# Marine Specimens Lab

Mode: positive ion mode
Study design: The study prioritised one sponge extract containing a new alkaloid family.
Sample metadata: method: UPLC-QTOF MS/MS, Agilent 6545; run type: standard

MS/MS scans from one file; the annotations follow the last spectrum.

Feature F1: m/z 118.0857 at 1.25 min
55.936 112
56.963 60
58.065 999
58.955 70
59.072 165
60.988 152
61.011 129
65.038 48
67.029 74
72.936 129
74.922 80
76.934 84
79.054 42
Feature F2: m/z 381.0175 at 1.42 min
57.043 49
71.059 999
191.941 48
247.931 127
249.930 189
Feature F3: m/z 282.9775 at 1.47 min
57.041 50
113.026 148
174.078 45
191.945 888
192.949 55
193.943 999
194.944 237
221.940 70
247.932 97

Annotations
F1 (118.0857): Ion formula C5H12NO2+; adduct and structure open.
Assigned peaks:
- 58.065 C3H8N+ (C2H4O2 lost)
- 65.038 C5H5+ (2 H2O + NH3 lost)
F2 (381.0175): Unknown.
F3 (282.9775): Unknown.
